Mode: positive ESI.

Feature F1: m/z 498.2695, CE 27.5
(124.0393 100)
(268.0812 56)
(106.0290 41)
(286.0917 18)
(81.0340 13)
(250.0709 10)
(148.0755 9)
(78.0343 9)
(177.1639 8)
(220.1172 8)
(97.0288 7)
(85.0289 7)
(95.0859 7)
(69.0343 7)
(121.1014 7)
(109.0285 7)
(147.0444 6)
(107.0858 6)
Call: Tentative composition C25H40NO9+. (p = 0.57).
Fragment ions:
69.0343 = C4H5O+
78.0343 = C5H4N+
81.0340 = C5H5O+
85.0289 = C4H5O2+
95.0859 = C7H11+
97.0288 = C5H5O2+
106.0290 = C6H4NO+
107.0858 = C8H11+
109.0285 = C6H5O2+
121.1014 = C9H13+
124.0393 = C6H6NO2+
147.0444 = C9H7O2+
148.0755 = C9H10NO+
177.1639 = C13H21+
220.1172 = C9H18NO5+
250.0709 = C12H12NO5+
268.0812 = C12H14NO6+
286.0917 = C12H16NO7+

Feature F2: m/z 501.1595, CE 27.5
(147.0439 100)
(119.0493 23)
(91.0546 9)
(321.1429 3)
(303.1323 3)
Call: Likely formula C22H28O13 ([M+H]+, ion C22H29O13+). (p = 0.97).
Fragment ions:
91.0546 = C7H7+
119.0493 = C8H7O+
147.0439 = C9H7O2+
Chance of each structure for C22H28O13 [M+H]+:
CC(=O)OCC(O)C(CC(=O)O)OC1OC(COC(=O)C=Cc2ccc(O)cc2)C(O)C(O)C1O (13%)
other (87%)

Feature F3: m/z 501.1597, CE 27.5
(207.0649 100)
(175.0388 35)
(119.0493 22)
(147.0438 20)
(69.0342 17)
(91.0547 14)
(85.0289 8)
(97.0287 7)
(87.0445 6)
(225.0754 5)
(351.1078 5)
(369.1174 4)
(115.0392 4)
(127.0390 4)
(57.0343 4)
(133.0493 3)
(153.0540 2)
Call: Tentative composition C22H29O13+. (p = 0.70).
Fragment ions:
69.0342 = C4H5O+
85.0289 = C4H5O2+
87.0445 = C4H7O2+
91.0547 = C7H7+
97.0287 = C5H5O2+
115.0392 = C5H7O3+
119.0493 = C8H7O+
147.0438 = C9H7O2+
175.0388 = C10H7O3+
207.0649 = C11H11O4+
225.0754 = C11H13O5+
351.1078 = C17H19O8+ (loss of C5H10O5)
369.1174 = C17H21O9+ (loss of C5H8O4)

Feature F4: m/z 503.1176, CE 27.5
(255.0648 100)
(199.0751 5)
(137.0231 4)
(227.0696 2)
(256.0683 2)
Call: C24H22O12, seen as [M+H]+. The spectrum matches Malonyldaidzin, c1cc(-c2coc3cc(OC4OC(COC(=O)CC(=O)O)C(O)C(O)C4O)ccc3c2=O)ccc1O (MSI level 2). Isomers are not excluded. Class: Phenylpropanoids and polyketides > Isoflavonoids. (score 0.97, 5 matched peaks).
Fragment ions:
137.0231 = C7H5O3+
199.0751 = C13H11O2+
227.0696 = C14H11O3+
255.0648 = C15H11O4+

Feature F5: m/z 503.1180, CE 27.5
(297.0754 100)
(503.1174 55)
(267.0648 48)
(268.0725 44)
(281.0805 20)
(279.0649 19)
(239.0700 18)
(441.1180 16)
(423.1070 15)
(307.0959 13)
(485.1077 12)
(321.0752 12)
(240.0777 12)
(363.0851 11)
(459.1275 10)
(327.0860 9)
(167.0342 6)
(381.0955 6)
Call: Level 3: related to the [M+H]+ ion of Puerarin, O=c1c(-c2ccc(O)cc2)coc2c(C3OC(CO)C(O)C(O)C3O)c(O)ccc12, with +C3H2O3 (+86.0004 Da). 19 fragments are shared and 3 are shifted. That gives C24H22O12 ([M+H]+). The scaffold is a hypothesis.
Fragment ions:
239.0700 = C15H11O3+
240.0777 = C15H12O3+•
267.0648 = C16H11O4+
268.0725 = C16H12O4+•
279.0649 = C17H11O4+
281.0805 = C17H13O4+
297.0754 = C17H13O5+
307.0959 = C19H15O4+ (loss of C5H8O8)
321.0752 = C19H13O5+ (loss of C5H10O7)
327.0860 = C18H15O6+ (loss of C6H8O6)
503.1174 = C24H23O12+ (precursor)

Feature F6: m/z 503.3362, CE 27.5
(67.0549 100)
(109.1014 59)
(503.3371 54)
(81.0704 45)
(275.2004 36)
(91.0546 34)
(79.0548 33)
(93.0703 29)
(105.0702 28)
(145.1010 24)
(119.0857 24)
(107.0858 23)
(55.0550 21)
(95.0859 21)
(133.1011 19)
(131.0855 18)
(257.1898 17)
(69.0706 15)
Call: The ion is C30H47O6+. (p = 0.99).
Fragment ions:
55.0550 = C4H7+
67.0549 = C5H7+
69.0706 = C5H9+
79.0548 = C6H7+
81.0704 = C6H9+
91.0546 = C7H7+
93.0703 = C7H9+
95.0859 = C7H11+
105.0702 = C8H9+
107.0858 = C8H11+
109.1014 = C8H13+
119.0857 = C9H11+
131.0855 = C10H11+
133.1011 = C10H13+
145.1010 = C11H13+
257.1898 = C18H25O+
275.2004 = C18H27O2+
503.3371 = C30H47O6+ (precursor)

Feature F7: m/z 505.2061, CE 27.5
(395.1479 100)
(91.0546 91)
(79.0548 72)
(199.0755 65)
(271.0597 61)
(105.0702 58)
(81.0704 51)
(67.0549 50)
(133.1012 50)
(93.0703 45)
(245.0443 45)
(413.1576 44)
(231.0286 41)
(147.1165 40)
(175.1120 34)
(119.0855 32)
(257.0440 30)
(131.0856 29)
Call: Tentative composition C26H33O10+. (p = 0.89).
Fragment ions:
67.0549 = C5H7+
79.0548 = C6H7+
81.0704 = C6H9+
91.0546 = C7H7+
93.0703 = C7H9+
105.0702 = C8H9+
119.0855 = C9H11+
131.0856 = C10H11+
133.1012 = C10H13+
147.1165 = C11H15+
175.1120 = C12H15O+
199.0755 = C13H11O2+
231.0286 = C12H7O5+
245.0443 = C13H9O5+
257.0440 = C14H9O5+
271.0597 = C15H11O5+
395.1479 = C23H23O6+ (loss of C3H10O4)

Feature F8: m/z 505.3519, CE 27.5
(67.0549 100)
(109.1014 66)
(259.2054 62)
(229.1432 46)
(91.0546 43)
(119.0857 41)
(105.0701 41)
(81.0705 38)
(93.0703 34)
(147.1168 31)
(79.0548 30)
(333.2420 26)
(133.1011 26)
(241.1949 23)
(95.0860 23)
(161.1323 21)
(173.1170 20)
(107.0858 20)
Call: The ion is C30H49O6+. (p = 0.99).
Fragment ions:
67.0549 = C5H7+
79.0548 = C6H7+
81.0705 = C6H9+
91.0546 = C7H7+
93.0703 = C7H9+
95.0860 = C7H11+
105.0701 = C8H9+
107.0858 = C8H11+
109.1014 = C8H13+
119.0857 = C9H11+
133.1011 = C10H13+
147.1168 = C11H15+
161.1323 = C12H17+
173.1170 = C9H17O3+
229.1432 = C12H21O4+
241.1949 = C18H25+
259.2054 = C18H27O+
333.2420 = C21H33O3+ (loss of C9H16O3)

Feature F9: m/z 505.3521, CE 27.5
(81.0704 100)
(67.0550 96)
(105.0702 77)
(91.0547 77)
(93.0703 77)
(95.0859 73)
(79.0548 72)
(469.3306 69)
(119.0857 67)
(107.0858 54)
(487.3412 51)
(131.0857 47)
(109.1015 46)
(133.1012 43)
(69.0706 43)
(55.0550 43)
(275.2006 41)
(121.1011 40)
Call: The ion is C30H49O6+. (p = 1.00).
Fragment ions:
55.0550 = C4H7+
67.0550 = C5H7+
69.0706 = C5H9+
79.0548 = C6H7+
81.0704 = C6H9+
91.0547 = C7H7+
93.0703 = C7H9+
95.0859 = C7H11+
105.0702 = C8H9+
107.0858 = C8H11+
109.1015 = C8H13+
119.0857 = C9H11+
121.1011 = C9H13+
131.0857 = C10H11+
133.1012 = C10H13+
275.2006 = C18H27O2+
469.3306 = C30H45O4+ (loss of 2 H2O)
487.3412 = C30H47O5+ (loss of H2O)

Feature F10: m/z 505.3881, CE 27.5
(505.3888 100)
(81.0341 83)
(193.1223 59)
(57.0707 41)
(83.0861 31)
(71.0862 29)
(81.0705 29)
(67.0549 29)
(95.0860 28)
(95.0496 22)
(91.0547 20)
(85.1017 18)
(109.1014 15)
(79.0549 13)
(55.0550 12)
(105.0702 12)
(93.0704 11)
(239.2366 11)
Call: The ion is C31H53O5+. (p = 0.97).
Fragment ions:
55.0550 = C4H7+
57.0707 = C4H9+
67.0549 = C5H7+
71.0862 = C5H11+
79.0549 = C6H7+
81.0341 = C5H5O+
81.0705 = C6H9+
83.0861 = C6H11+
85.1017 = C6H13+
91.0547 = C7H7+
93.0704 = C7H9+
95.0496 = C6H7O+
95.0860 = C7H11+
105.0702 = C8H9+
109.1014 = C8H13+
193.1223 = C12H17O2+
239.2366 = C16H31O+
505.3888 = C31H53O5+ (precursor)

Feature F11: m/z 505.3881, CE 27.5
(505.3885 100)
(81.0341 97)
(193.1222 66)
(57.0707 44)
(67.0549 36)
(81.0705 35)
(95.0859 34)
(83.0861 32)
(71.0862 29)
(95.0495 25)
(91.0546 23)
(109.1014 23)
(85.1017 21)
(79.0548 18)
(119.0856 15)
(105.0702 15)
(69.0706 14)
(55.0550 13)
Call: The ion is C31H53O5+. (p = 0.97).
Fragment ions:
55.0550 = C4H7+
57.0707 = C4H9+
67.0549 = C5H7+
69.0706 = C5H9+
71.0862 = C5H11+
79.0548 = C6H7+
81.0341 = C5H5O+
81.0705 = C6H9+
83.0861 = C6H11+
85.1017 = C6H13+
91.0546 = C7H7+
95.0495 = C6H7O+
95.0859 = C7H11+
105.0702 = C8H9+
109.1014 = C8H13+
119.0856 = C9H11+
193.1222 = C12H17O2+
505.3885 = C31H53O5+ (precursor)

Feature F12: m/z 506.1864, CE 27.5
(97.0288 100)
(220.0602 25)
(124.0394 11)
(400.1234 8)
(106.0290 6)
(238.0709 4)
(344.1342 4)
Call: Tentative composition C21H32NO13+. (p = 0.58).
Fragment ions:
97.0288 = C5H5O2+
106.0290 = C6H4NO+
124.0394 = C6H6NO2+
220.0602 = C11H10NO4+
238.0709 = C11H12NO5+
400.1234 = C17H22NO10+ (loss of C4H10O3)

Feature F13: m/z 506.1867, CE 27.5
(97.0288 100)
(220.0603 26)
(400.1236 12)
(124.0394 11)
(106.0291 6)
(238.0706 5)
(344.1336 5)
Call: Tentative composition C21H32NO13+. (p = 0.58).
Fragment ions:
97.0288 = C5H5O2+
106.0291 = C6H4NO+
124.0394 = C6H6NO2+
220.0603 = C11H10NO4+
238.0706 = C11H12NO5+
344.1336 = C15H22NO8+ (loss of C6H10O5)
400.1236 = C17H22NO10+ (loss of C4H10O3)

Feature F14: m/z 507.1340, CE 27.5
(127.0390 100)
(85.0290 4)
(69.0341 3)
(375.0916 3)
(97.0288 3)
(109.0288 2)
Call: The ion is C20H27O15+. (p = 1.00).
Fragment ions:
85.0290 = C4H5O2+
127.0390 = C6H7O3+

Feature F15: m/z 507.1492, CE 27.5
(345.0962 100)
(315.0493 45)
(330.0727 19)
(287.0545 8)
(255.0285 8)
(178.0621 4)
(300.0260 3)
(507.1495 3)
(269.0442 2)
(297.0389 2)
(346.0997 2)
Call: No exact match. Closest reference: Centaurein, COc1ccc(-c2oc3cc(OC4OC(CO)C(O)C(O)C4O)c(OC)c(O)c3c(=O)c2OC)cc1O ([M+H]+ 523.1446), shifted by -15.9949 (-O). 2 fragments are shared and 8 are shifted. So [M+H]+ of C24H26O12. Suggests one oxygen fewer (a deoxy form). The formula is firmer than the structure. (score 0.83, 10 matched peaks).
Fragment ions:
269.0442 = C15H9O5+
287.0545 = C15H11O6+
297.0389 = C16H9O6+
315.0493 = C16H11O7+ (loss of C8H16O5)
330.0727 = C17H14O7+•
345.0962 = C18H17O7+ (loss of C6H10O5)
507.1495 = C24H27O12+ (precursor)

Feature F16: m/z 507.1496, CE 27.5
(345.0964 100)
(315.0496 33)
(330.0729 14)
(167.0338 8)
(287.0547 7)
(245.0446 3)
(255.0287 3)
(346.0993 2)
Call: Likely formula C24H26O12 ([M+H]+, ion C24H27O12+). (p = 0.98).
Fragment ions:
167.0338 = C8H7O4+
287.0547 = C15H11O6+
315.0496 = C16H11O7+ (loss of C8H16O5)
330.0729 = C17H14O7+•
345.0964 = C18H17O7+ (loss of C6H10O5)

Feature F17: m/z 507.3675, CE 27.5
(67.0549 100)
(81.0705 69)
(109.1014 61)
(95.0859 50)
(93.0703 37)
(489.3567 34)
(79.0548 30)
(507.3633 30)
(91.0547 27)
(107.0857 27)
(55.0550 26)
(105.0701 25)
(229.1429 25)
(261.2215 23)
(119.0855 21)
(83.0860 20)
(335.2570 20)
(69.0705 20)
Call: The ion is C30H51O6+. (p = 0.99).
Fragment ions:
55.0550 = C4H7+
67.0549 = C5H7+
69.0705 = C5H9+
79.0548 = C6H7+
81.0705 = C6H9+
83.0860 = C6H11+
91.0547 = C7H7+
93.0703 = C7H9+
95.0859 = C7H11+
105.0701 = C8H9+
107.0857 = C8H11+
109.1014 = C8H13+
119.0855 = C9H11+
229.1429 = C12H21O4+
261.2215 = C18H29O+
335.2570 = C21H35O3+ (loss of C9H16O3)
489.3567 = C30H49O5+ (loss of H2O)
507.3633 = C30H51O6+ (precursor)

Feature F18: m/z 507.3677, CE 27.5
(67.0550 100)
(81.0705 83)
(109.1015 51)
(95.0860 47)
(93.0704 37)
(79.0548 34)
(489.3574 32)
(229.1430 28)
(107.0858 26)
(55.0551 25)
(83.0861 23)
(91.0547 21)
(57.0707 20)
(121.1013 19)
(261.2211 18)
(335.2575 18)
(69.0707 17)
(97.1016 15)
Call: The ion is C30H51O6+. (p = 0.99).
Fragment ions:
55.0551 = C4H7+
57.0707 = C4H9+
67.0550 = C5H7+
69.0707 = C5H9+
79.0548 = C6H7+
81.0705 = C6H9+
83.0861 = C6H11+
91.0547 = C7H7+
93.0704 = C7H9+
95.0860 = C7H11+
97.1016 = C7H13+
107.0858 = C8H11+
109.1015 = C8H13+
121.1013 = C9H13+
229.1430 = C12H21O4+
261.2211 = C18H29O+
335.2575 = C21H35O3+ (loss of C9H16O3)
489.3574 = C30H49O5+ (loss of H2O)

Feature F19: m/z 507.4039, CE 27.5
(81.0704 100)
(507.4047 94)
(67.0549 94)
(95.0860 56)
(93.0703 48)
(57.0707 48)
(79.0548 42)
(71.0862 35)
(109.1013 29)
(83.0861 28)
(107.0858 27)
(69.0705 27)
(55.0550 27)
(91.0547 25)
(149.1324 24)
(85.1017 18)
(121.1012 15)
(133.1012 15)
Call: Tentative composition C31H55O5+.
Fragment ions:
55.0550 = C4H7+
57.0707 = C4H9+
67.0549 = C5H7+
69.0705 = C5H9+
71.0862 = C5H11+
79.0548 = C6H7+
81.0704 = C6H9+
83.0861 = C6H11+
85.1017 = C6H13+
91.0547 = C7H7+
93.0703 = C7H9+
95.0860 = C7H11+
107.0858 = C8H11+
109.1013 = C8H13+
121.1012 = C9H13+
133.1012 = C10H13+
149.1324 = C11H17+
507.4047 = C31H55O5+ (precursor)

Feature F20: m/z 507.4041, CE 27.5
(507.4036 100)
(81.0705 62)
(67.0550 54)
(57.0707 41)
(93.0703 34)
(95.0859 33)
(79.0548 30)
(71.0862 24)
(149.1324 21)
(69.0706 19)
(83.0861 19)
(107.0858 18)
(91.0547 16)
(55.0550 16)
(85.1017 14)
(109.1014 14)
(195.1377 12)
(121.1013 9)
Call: Tentative composition C31H55O5+.
Fragment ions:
55.0550 = C4H7+
57.0707 = C4H9+
67.0550 = C5H7+
69.0706 = C5H9+
71.0862 = C5H11+
79.0548 = C6H7+
81.0705 = C6H9+
83.0861 = C6H11+
85.1017 = C6H13+
91.0547 = C7H7+
93.0703 = C7H9+
95.0859 = C7H11+
107.0858 = C8H11+
109.1014 = C8H13+
121.1013 = C9H13+
149.1324 = C11H17+
195.1377 = C12H19O2+
507.4036 = C31H55O5+ (precursor)
